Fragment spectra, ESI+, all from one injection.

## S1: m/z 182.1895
(81.0697, 100%) C6H9+ (loss of C6H15N)
(109.1012, 55%) C8H13+ (loss of C4H11N)
(95.0858, 53%) C7H11+ (loss of C5H13N)
(79.0542, 51%) C6H7+ (loss of C6H17N)
(84.0805, 37%) C5H10N+ (loss of C7H14)
(182.1905, 28%) precursor
(123.1177, 20%) C9H15+ (loss of C3H9N)
(110.0967, 20%) C7H12N+ (loss of C5H12)
(77.0396, 17%)
(93.0697, 17%) C7H9+ (loss of C5H15N)
(126.1272, 15%) C8H16N+ (loss of C4H8)
(82.0728, 13%)
(80.0496, 13%)
(136.1118, 10%)
(91.0544, 10%)
(105.0697, 9%)
(98.0962, 9%) C6H12N+ (loss of C6H12)
(124.1127, 8%) C8H14N+ (loss of C4H10)
Assignment: Likely formula C12H23N ([M+H]+, ion C12H24N+). Observed at 9.9 min.

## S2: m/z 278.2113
(278.2112, 100%) precursor
(178.1589, 88%) C12H20N+ (loss of C5H8O2)
(149.1196, 27%)
(148.1120, 21%) C10H14N+ (loss of C7H14O2)
(179.1624, 11%)
(121.0886, 6%)
Assignment: Ion formula C17H28NO2+; adduct and structure open. Observed at 11.3 min.

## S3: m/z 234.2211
(178.1588, 100%) C12H20N+ (loss of C4H8)
(234.2220, 28%) precursor
(148.1123, 27%) C10H14N+ (loss of C6H14)
(149.1190, 19%)
(179.1611, 11%)
(152.1067, 8%)
(134.0949, 6%)
(135.1027, 5%)
(121.0879, 4%)
Assignment: Ion formula C16H28N+; adduct and structure open. Likely class: Pyridines and derivatives. Observed at 10.8 min.

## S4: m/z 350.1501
(199.1228, 100%) C13H15N2+ (loss of C7H5NO3)
(350.1496, 56%) precursor
(152.0343, 36%) C7H6NO3+ (loss of C13H14N2)
(236.2372, 30%)
(197.1073, 30%) C13H13N2+ (loss of C7H7NO3)
(332.1383, 14%) C20H18N3O2+ (loss of H2O)
(200.1259, 13%)
(130.0652, 11%) C9H8N+
(164.0348, 10%) C8H6NO3+ (loss of C12H14N2)
(124.0393, 9%) C6H6NO2+
(233.0919, 9%) C12H13N2O3+ (loss of C8H7N)
(170.0969, 7%) C12H12N+ (loss of C8H8N2O3)
(198.1130, 6%)
(138.1273, 6%)
(237.2398, 5%)
(109.1009, 5%) C8H13+
(165.1638, 4%)
(82.0648, 4%) C5H8N+
Assignment: Likely formula C20H19N3O3 ([M+H]+, ion C20H20N3O3+). Likely class: Benzodiazepines. Observed at 10.1 min.
Ranked candidates for C20H19N3O3 [M+H]+: 0.25 Dihydroxy tilivalline, O=C1c2cc(O)cc(O)c2NC(c2c[nH]c3ccccc23)C2CCCN12; 0.75 something else

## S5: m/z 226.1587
(226.1589, 100%) precursor
(196.1120, 79%) C14H14N+ (loss of C2H6)
(197.1173, 20%)
(169.0879, 14%)
(144.0810, 8%)
(183.1032, 6%)
(168.0800, 6%) C12H10N+ (loss of C4H10)
(93.0707, 5%) C7H9+ (loss of C9H11N)
(81.0693, 4%) C6H9+ (loss of C10H11N)
(115.0513, 4%)
(91.0553, 4%) C7H7+ (loss of C9H13N)
(184.1106, 4%) C13H14N+ (loss of C3H6)
(143.0732, 3%)
Assignment: Best ion formula, uncertain: C16H20N+. Observed at 11.2 min.

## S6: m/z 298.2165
(121.0647, 100%) C8H9O+ (loss of C12H19N)
(178.1588, 64%) C12H20N+ (loss of C8H8O)
(298.2167, 43%) precursor
(103.0544, 18%) C8H7+ (loss of C12H21NO)
(77.0394, 14%) C6H5+
(93.0697, 13%) C7H9+
(91.0545, 12%) C7H7+
(179.1628, 9%)
(122.0683, 7%)
(149.1198, 6%)
(148.1125, 4%) C10H14N+ (loss of C10H14O)
Assignment: Likely formula C20H27NO ([M+H]+, ion C20H28NO+). Likely class: Benzene and substituted derivatives. Observed at 10.7 min.
Ranked candidates for C20H27NO [M+H]+: 0.30 4-[2-(6-phenylhexylamino)ethyl]phenol, Oc1ccc(CCNCCCCCCc2ccccc2)cc1; 0.70 something else

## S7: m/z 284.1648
(136.1119, 100%) C9H14N+ (loss of C9H8O2)
(103.0542, 79%) C8H7+ (loss of C10H15NO2)
(284.1647, 74%) precursor
(79.0549, 46%) C6H7+
(107.0495, 42%) C7H7O+ (loss of C11H15NO)
(131.0491, 19%) C9H7O+ (loss of C9H15NO)
(184.1119, 18%) C13H14N+ (loss of C5H8O2)
(77.0393, 17%) C6H5+
(105.0696, 11%) C8H9+ (loss of C10H13NO2)
(199.1225, 11%)
(137.1157, 10%)
(121.0885, 10%)
(93.0700, 5%) C7H9+ (loss of C11H13NO2)
(270.1295, 4%)
(104.0586, 4%)
Assignment: Ion formula C18H22NO2+; adduct and structure open. Observed at 9.7 min.

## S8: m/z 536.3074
(326.2073, 100%) C16H28N3O4+
(229.1543, 53%) C11H21N2O3+
(327.2100, 19%)
(89.0598, 14%)
(133.0859, 8%)
(230.1583, 6%)
(86.0963, 5%) C5H12N+
(183.1119, 5%) C9H15N2O2+
Assignment: Likely formula C26H41N5O7 ([M+H]+, ion C26H42N5O7+). Likely class: Polypeptides. Observed at 11.0 min.
Ranked candidates for C26H41N5O7 [M+H]+: 0.10 CCC(C)C(NC(=O)C1CCCN1C(=O)C1CCCN1C(=O)C(NC(=O)C1CCC(=O)N1)C(C)C)C(=O)O (in silico); 0.06 CC(C)CC(NC(=O)C1CCCN1C(=O)C1CCCN1C(=O)C(NC(=O)C1CCC(=O)N1)C(C)C)C(=O)O (in silico); 0.84 something else

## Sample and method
Species: Xenorhabdus eapokensis
Instrument: impact
Extract: n-butanol extract of XAD-16 resin
Material: bacterial culture extract
Method: UPLC-ESI-qTOF Impact II, positive mode
Project: Xenorhabdus eapokensis
Accession: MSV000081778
